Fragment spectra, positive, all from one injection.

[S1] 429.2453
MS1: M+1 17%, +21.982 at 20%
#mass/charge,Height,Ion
70.0650,1000,C4H8N+
84.0807,696,C5H10N+
129.1023,234,C6H13N2O+
127.0867,188,C6H11N2O+
244.1302,129,
155.0816,128,C7H11N2O2+
148.9562,51,
63.0359,46,
Result: Ion C18H33N6O6+, likely [M+H]+ of C18H32N6O6; structure open. It comes off at 12.4 min. Energy setting: 50.

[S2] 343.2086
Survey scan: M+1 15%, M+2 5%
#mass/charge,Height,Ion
70.0650,1000,C4H8N+
175.1187,269,C6H15N4O2+
343.2115,140,C14H27N6O4+ precursor
326.1832,86,
141.1021,80,C7H13N2O+
60.0555,65,
158.0933,58,
169.0969,57,C8H13N2O2+
116.0706,55,C5H10NO2+
130.0986,50,
229.1290,48,C9H17N4O3+
114.0673,44,
90.9322,42,
84.0809,42,C5H10N+
Result: Ion C14H27N6O4+, likely [M+H]+ of C14H26N6O4; structure open. It comes off at 12.4 min. Energy setting: 50.

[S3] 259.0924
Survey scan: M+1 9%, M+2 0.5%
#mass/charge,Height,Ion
84.0443,1000,C4H6NO+
130.0499,209,C5H8NO3+
148.0605,91,C5H10NO4+
102.0549,88,C4H8NO2+
56.0494,48,C3H6N+
Result: Ion formula C10H15N2O6+; adduct and structure open. It comes off at 12.4 min. Energy setting: 50.

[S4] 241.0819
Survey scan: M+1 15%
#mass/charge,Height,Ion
84.0443,1000,C4H6NO+
130.0498,205,C5H8NO3+
Result: Ion formula C10H13N2O5+; adduct and structure open. Class: Carboxylic acids and derivatives. It comes off at 12.5 min. Energy setting: 50.
Ranked candidates for C10H14N2O6 [M+H-H2O]+: PyroGlu-Glu, O=C(O)CCC(NC(=O)C1CCC(=O)N1)C(=O)O 0.21; O=C(O)CCC1N=C(O)C(CCC(=O)O)N=C1O 0.04; NC(CCC(=O)O)C(=O)N1C(=O)CCC1C(=O)O (in silico) 0.03; other 0.72

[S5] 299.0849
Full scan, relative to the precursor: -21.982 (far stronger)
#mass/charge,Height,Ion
86.0964,1000,C5H12N+
299.0863,121,C10H16N2NaO7+ precursor
170.0425,114,C5H9NNaO4+
116.0347,88,C4H6NO3+
152.0319,86,C5H7NNaO3+
70.0650,75,C4H8N+
69.0696,74,C5H9+
142.8220,65,
177.0744,65,
140.1438,62,
80.9753,62,
253.0211,60,
72.9125,58,
72.9559,58,
199.1534,54,
Result: Ion C10H16N2NaO7+, likely [M+Na]+ of C10H16N2O7; structure open. It comes off at 12.5 min. Energy setting: 50.
Ranked candidates for C10H16N2O7 [M+Na]+: .gamma.-Glutamyl-L-glutamic Acid, NC(CCC(=O)NC(CCC(=O)O)C(=O)O)C(=O)O 0.24; Glu-glu, NC(CCC(=O)O)C(=O)NC(CCC(=O)O)C(=O)O 0.04; other 0.72

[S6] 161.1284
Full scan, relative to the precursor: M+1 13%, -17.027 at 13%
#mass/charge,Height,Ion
84.0807,1000,C5H10N+ (loss of C2H7NO2)
130.0863,170,C6H12NO2+ (loss of CH5N)
98.0965,77,C6H12N+ (loss of CH5NO2)
Result: Ion formula C7H17N2O2+; adduct and structure open. It comes off at 12.5 min. Energy setting: 50.

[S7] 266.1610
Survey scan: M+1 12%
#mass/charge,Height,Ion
110.0712,1000,C5H8N3+
84.0807,314,C5H10N+
249.1346,252,C12H17N4O2+ (loss of NH3)
129.1022,139,C6H13N2O+
266.1611,94,C12H20N5O2+ precursor
83.0603,85,C4H7N2+
176.1181,74,C10H14N3+ (loss of C2H6N2O2)
82.0525,71,
221.1399,55,
231.1239,43,C12H15N4O+ (loss of H2O + NH3)
Result: Ion formula C12H20N5O2+; adduct and structure open. It comes off at 12.5 min. Energy setting: 50.

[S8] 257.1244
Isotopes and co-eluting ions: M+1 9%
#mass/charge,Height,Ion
110.0712,1000,C5H8N3+
83.0603,105,C4H7N2+
93.0446,83,C5H5N2+
70.0650,60,C4H8N+
156.0765,42,C6H10N3O2+
Result: Ion C10H17N4O4+, likely [M+H]+ of C10H16N4O4; structure open. It comes off at 12.5 min. Energy setting: 50.
Ranked candidates for C10H16N4O4 [M+H]+: Histidylthreonine, CC(O)C(NC(=O)C(N)Cc1c[nH]cn1)C(=O)O 0.42; Thr-His, CC(O)C(N)C(=O)NC(Cc1cnc[nH]1)C(=O)O 0.07; other 0.51

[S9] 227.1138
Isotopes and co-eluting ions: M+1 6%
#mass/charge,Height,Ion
110.0712,1000,C5H8N3+
83.0603,118,C4H7N2+
93.0448,78,C5H5N2+
70.0651,74,C4H8N+
Result: Ion C9H15N4O3+, likely [M+H]+ of C9H14N4O3; structure open. It comes off at 12.5 min. Energy setting: 50.
Ranked candidates for C9H14N4O3 [M+H]+: CC(NC(=O)C(N)Cc1cnc[nH]1)C(=O)O 0.12; Alanylhistidine, CC(N)C(=O)NC(Cc1cnc[nH]1)C(=O)O 0.03; other 0.85

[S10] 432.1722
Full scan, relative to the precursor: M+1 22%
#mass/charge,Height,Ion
86.0600,1000,C4H8NO+
189.0871,801,C7H13N2O4+
84.0805,190,C5H10N+
70.0651,135,C4H8N+
68.0495,125,C4H6N+
173.0548,111,C6H9N2O4+
129.1015,102,C6H13N2O+
314.1965,88,
Result: Ion C16H26N5O9+, likely [M+H]+ of C16H25N5O9; structure open. It comes off at 12.5 min. Energy setting: 50.

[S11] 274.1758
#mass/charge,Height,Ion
70.0650,1000,C4H8N+
72.0807,747,C4H10N+
175.1190,450,
60.0556,255,
71.0683,175,
116.0706,169,C5H10NO2+
158.0924,117,C6H12N3O2+
177.1241,109,
55.0542,103,C4H7+
130.0973,88,C5H12N3O+
176.1219,69,
142.0983,66,C6H12N3O+
112.0871,61,C5H10N3+
257.1583,54,
115.0868,52,C5H11N2O+
Result: Ion C12H24N3O4+, likely [M+H]+ of C12H23N3O4; structure open. It comes off at 12.5 min. Energy setting: 50.

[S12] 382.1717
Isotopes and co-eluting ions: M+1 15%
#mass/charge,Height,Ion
110.0712,1000,C5H8N3+
70.0650,308,C4H8N+
267.1102,87,
166.0616,79,C7H8N3O2+
235.1193,78,C11H15N4O2+
84.0804,74,C5H10N+
285.1207,67,
239.1138,67,C10H15N4O3+
162.1030,56,C9H12N3+
249.0984,47,C11H13N4O3+
354.4314,44,
176.0826,43,C9H10N3O+
207.1249,41,
Result: Ion formula C16H24N5O6+; adduct and structure open. It comes off at 12.6 min. Energy setting: 50.

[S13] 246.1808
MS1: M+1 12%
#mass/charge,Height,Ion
72.0807,1000,C4H10N+
84.0806,935,C5H10N+
130.0861,479,C6H12NO2+
147.1127,445,C6H15N2O2+ (loss of C5H9NO)
129.1021,241,C6H13N2O+
55.0541,146,C4H7+
246.1800,52,C11H24N3O3+ precursor
Result: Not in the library, but it fragments like isoleucyl-lysine (CCC(C)C(N)C(=O)NC(CCCCN)C(=O)O) offset by -14.0157 = -CH2. Formula C11H23N3O3, [M+H]+. The formula is firmer than the structure. It comes off at 12.6 min. Energy setting: 50.

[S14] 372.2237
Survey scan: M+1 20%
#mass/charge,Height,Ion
70.0650,1000,C4H8N+
84.0807,223,C5H10N+
244.1656,202,C11H22N3O3+
372.2238,136,C16H30N5O5+ precursor
301.1873,124,C13H25N4O4+ (loss of C3H5NO)
127.0863,112,C6H11N2O+
129.1020,102,C6H13N2O+
147.1128,100,C6H15N2O2+
130.0862,88,C6H12NO2+
226.1556,59,C11H20N3O2+
155.0810,41,C7H11N2O2+
Result: Ion C16H30N5O5+, likely [M+H]+ of C16H29N5O5; structure open. It comes off at 12.6 min. Energy setting: 50.
Ranked candidates for C16H29N5O5 [M+H]+: CC(N)C(=O)NCC(=O)N1CCCC1C(=O)NC(CCCCN)C(=O)O (in silico) 0.23; other 0.77

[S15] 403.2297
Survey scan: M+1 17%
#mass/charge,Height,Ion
70.0650,1000,C4H8N+
403.2298,222,C16H31N6O6+ precursor
112.0863,207,C5H10N3+
211.1550,185,C10H19N4O+
86.0966,144,C5H12N+
72.0808,135,C4H10N+
175.1195,114,C6H15N4O2+
84.0805,83,C5H10N+
60.0556,73,
386.2036,65,C16H28N5O6+ (loss of NH3)
274.1891,61,
157.1082,60,C6H13N4O+
169.1329,60,C9H17N2O+
71.0493,53,C4H7O+
115.0865,44,C5H11N2O+
228.1818,41,C10H22N5O+
Result: Ion C16H31N6O6+, likely [M+H]+ of C16H30N6O6; structure open. It comes off at 12.6 min. Energy setting: 50.

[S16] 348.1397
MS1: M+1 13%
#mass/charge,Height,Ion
72.0806,1000,C4H10N+
249.0701,233,
74.0236,204,C2H4NO2+
70.0288,199,C3H4NO+
134.0453,196,C4H8NO4+
55.0543,189,C4H7+
88.0393,178,C3H6NO2+
203.0663,120,C7H11N2O5+
84.0807,103,C5H10N+
116.0341,84,C4H6NO3+
Result: Ion C13H22N3O8+, likely [M+H]+ of C13H21N3O8; structure open. It comes off at 12.6 min. Energy setting: 50.
Ranked candidates for C13H21N3O8 [M+H]+: Val-Asp-Asp, CC(C)C(N)C(=O)NC(CC(=O)O)C(=O)NC(CC(=O)O)C(=O)O 0.30; CC(C)C(N)C(=O)NC(CC(=O)NC(CC(=O)O)C(=O)O)C(=O)O (in silico) 0.04; other 0.66

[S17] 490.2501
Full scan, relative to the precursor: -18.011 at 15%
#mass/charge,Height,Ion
84.0806,1000,C5H10N+
129.1017,569,C6H13N2O+
70.0652,320,C4H8N+
84.0444,225,C4H6NO+
72.0807,143,C4H10N+
86.0961,127,C5H12N+
147.1120,111,C6H15N2O2+
329.8382,94,
64.9201,86,
288.8429,85,
Result: Ion C20H36N5O9+, likely [M+H]+ of C20H35N5O9; structure open. It comes off at 12.6 min. Energy setting: 50.

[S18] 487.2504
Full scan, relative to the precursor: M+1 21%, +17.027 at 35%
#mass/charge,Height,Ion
70.0649,1000,C4H8N+
84.0808,424,C5H10N+
127.0868,266,C6H11N2O+
129.1021,232,C6H13N2O+
244.1656,219,C11H22N3O3+
372.2223,176,
301.1885,168,
487.2528,137,C20H35N6O8+ precursor
159.0759,128,C6H11N2O3+
90.8804,113,
72.9013,111,
147.1130,107,C6H15N2O2+
Result: Ion C20H35N6O8+, likely [M+H]+ of C20H34N6O8; structure open. It comes off at 12.6 min. Energy setting: 50.
Ranked candidates for C20H34N6O8 [M+H]+: CC(NC(=O)C(N)CC(=O)O)C(=O)NCC(=O)N1CCCC1C(=O)NC(CCCCN)C(=O)O (in silico) 0.21; other 0.79

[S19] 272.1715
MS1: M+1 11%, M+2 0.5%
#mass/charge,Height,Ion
70.0650,1000,C4H8N+
175.1187,367,C6H15N4O2+ (loss of C5H7NO)
272.1714,181,C11H22N5O3+ precursor
60.0555,110,
116.0705,91,C5H10NO2+
158.0923,62,C6H12N3O2+
255.1453,47,C11H19N4O3+ (loss of NH3)
130.0974,41,C5H12N3O+
Result: Ion C11H22N5O3+, likely [M+H]+ of C11H21N5O3; structure open. It comes off at 12.6 min. Energy setting: 50.
Ranked candidates for C11H21N5O3 [M+H]+: NC(N)=NCCCC(N)C(=O)N1CCCC1C(=O)O 0.40; Prolylarginine, N=C(N)NCCCC(NC(=O)C1CCCN1)C(=O)O 0.07; other 0.53

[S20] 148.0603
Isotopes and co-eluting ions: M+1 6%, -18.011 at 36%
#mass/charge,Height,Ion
84.0443,1000,C4H6NO+ (loss of CH2O2 + H2O)
102.0549,174,C4H8NO2+ (loss of CH2O2)
56.0493,112,C3H6N+ (loss of C2H4O4)
130.0497,102,C5H8NO3+ (loss of H2O)
Result: Ion formula C5H10NO4+; adduct and structure open. It comes off at 12.6 min. Energy setting: 50.

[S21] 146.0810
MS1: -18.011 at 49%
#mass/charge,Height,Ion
57.0334,1000,C3H5O+ (loss of C3H7NO2)
146.0815,889,C6H12NO3+ precursor
56.0495,414,C3H6N+ (loss of C3H6O3)
86.0602,125,C4H8NO+ (loss of C2H4O2)
69.0334,124,C4H5O+ (loss of C2H7NO2)
98.0597,117,C5H8NO+ (loss of CH4O2)
42.0338,116,C2H4N+
72.0444,86,C3H6NO+ (loss of C3H6O2)
43.0179,78,C2H3O+
127.1187,72,
44.9872,71,
Result: Ion formula C6H12NO3+; adduct and structure open. It comes off at 12.7 min. Energy setting: 50.

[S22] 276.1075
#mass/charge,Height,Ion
84.0445,1000,C4H6NO+
142.0862,955,C7H12NO2+
188.0912,876,C8H14NO4+ (loss of C3H4O3)
84.0810,858,C5H10N+
55.0542,820,C4H7+
96.0809,647,C6H10N+
72.0809,469,C4H10N+
130.0497,418,C5H8NO3+
70.0652,406,C4H8N+
73.0648,399,C4H9O+
56.0495,361,C3H6N+
82.0653,317,C5H8N+
88.0394,299,C3H6NO2+
152.0703,275,C8H10NO2+
96.9771,258,
Result: Ion C11H18NO7+, likely [M+H]+ of C11H17NO7; structure open. It comes off at 12.7 min. Energy setting: 50.

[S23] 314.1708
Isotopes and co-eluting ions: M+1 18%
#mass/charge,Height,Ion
70.0650,1000,C4H8N+
84.0806,380,C5H10N+
173.1280,138,C8H17N2O2+
110.0967,96,C7H12N+
130.0864,90,C6H12NO2+
58.0652,88,C3H8N+
127.1228,62,C7H15N2+
112.1122,59,C7H14N+
270.1807,43,C13H24N3O3+ (loss of CO2)
Result: Ion C14H24N3O5+, likely [M+H]+ of C14H23N3O5; structure open. It comes off at 12.7 min. Energy setting: 50.

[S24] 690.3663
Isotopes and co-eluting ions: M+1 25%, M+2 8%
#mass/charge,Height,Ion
84.0807,1000,C5H10N+
86.0966,645,C5H12N+
129.1024,556,C6H13N2O+
262.1405,547,
147.1131,400,C6H15N2O2+
130.0863,340,C6H12NO2+
377.1655,293,
Result: Ion C29H52N7O12+, likely [M+H]+ of C29H51N7O12; structure open. It comes off at 12.7 min. Energy setting: 50.

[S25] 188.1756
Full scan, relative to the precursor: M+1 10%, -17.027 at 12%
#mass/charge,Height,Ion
72.0807,1000,C4H10N+
100.0757,649,C5H10NO+ (loss of C4H12N2)
171.1491,81,C9H19N2O+ (loss of NH3)
72.0444,41,C3H6NO+
Result: Level 3: C9H21N3O | [M+H]+ | N1-Acetylspermidine or isomer | C(N)CCCNCCCNC(C)=O. It comes off at 12.7 min. Energy setting: 50.

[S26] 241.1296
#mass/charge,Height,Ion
109.0757,1000,C6H9N2+
82.0649,604,C5H8N+
84.0441,485,C4H6NO+
170.0926,312,C7H12N3O2+ (loss of C3H5NO)
96.0683,312,
126.1024,273,C6H12N3+
241.1284,219,C10H17N4O3+ precursor
153.0655,218,C7H9N2O2+ (loss of C3H8N2O)
195.1501,216,
95.0603,151,C5H7N2+
70.0650,134,C4H8N+
72.0808,117,C4H10N+
Result: Ion C10H17N4O3+, likely [M+H]+ of C10H16N4O3; structure open. It comes off at 12.7 min. Energy setting: 50.
Ranked candidates for C10H16N4O3 [M+H]+: Anserine, Cn1cncc1CC(NC(=O)CCN)C(=O)O 0.30; CC(NC(=O)C(N)Cc1cncn1C)C(=O)O 0.08; CC(N)C(=O)NC(Cc1cncn1C)C(=O)O 0.05; Cn1cnc(CC(N)C(=O)OC(=O)CCN)c1 0.04; other 0.53

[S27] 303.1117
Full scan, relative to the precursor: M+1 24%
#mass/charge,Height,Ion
110.0712,1000,C5H8N3+
82.0526,152,
239.1156,83,
83.0604,75,C4H7N2+
93.0446,45,C5H5N2+
Result: Ion C11H19N4O4S+, likely [M+H]+ of C11H18N4O4S; structure open. It comes off at 12.8 min. Energy setting: 50.
Ranked candidates for C11H18N4O4S [M+H]+: CS(=O)CCC(NC(=O)C(N)Cc1cnc[nH]1)C(=O)O 0.25; other 0.75

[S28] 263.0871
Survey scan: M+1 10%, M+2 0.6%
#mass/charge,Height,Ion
84.0443,1000,C4H6NO+
70.0286,521,C3H4NO+
130.0497,446,C5H8NO3+
74.0236,384,C2H4NO2+
102.0549,353,C4H8NO2+
148.0603,281,C5H10NO4+
217.0818,84,C8H13N2O5+ (loss of CH2O2)
88.0393,65,C3H6NO2+
70.0652,56,C4H8N+
56.0494,46,C3H6N+
Result: Ion C9H15N2O7+, likely [M+H]+ of C9H14N2O7; structure open. It comes off at 12.8 min. Energy setting: 50.
Ranked candidates for C9H14N2O7 [M+H]+: beta-Asp-Glu, NC(CC(=O)NC(CCC(=O)O)C(=O)O)C(=O)O 0.25; Glutamylaspartate, NC(CCC(=O)NC(CC(=O)O)C(=O)O)C(=O)O 0.07; Asp-Glu, NC(CC(=O)O)C(=O)NC(CCC(=O)O)C(=O)O 0.05; NC(CCC(=O)O)C(=O)NC(CC(=O)O)C(=O)O 0.03; other 0.60

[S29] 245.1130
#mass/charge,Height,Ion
70.0650,1000,C4H8N+
71.0683,483,
84.0806,217,C5H10N+
85.0839,135,
148.1163,73,
147.1128,70,C6H15N2O2+ (loss of C4H2O3)
131.0899,58,
130.0865,56,C6H12NO2+
129.1020,42,C6H13N2O+
130.1055,42,
Result: Ion C10H17N2O5+, likely [M+H]+ of C10H16N2O5; structure open. Class: Carboxylic acids and derivatives. It comes off at 12.8 min. Energy setting: 50.
Ranked candidates for C10H16N2O5 [M+H]+: Prolylglutamic acid, O=C(O)CCC(NC(=O)C1CCCN1)C(=O)O 0.44; other 0.56

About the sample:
Mass spectrometer: Thermo Orbitrap Exploris 240
Run type: pooled QC
Sample metadata: material: Bacterial cells
Title: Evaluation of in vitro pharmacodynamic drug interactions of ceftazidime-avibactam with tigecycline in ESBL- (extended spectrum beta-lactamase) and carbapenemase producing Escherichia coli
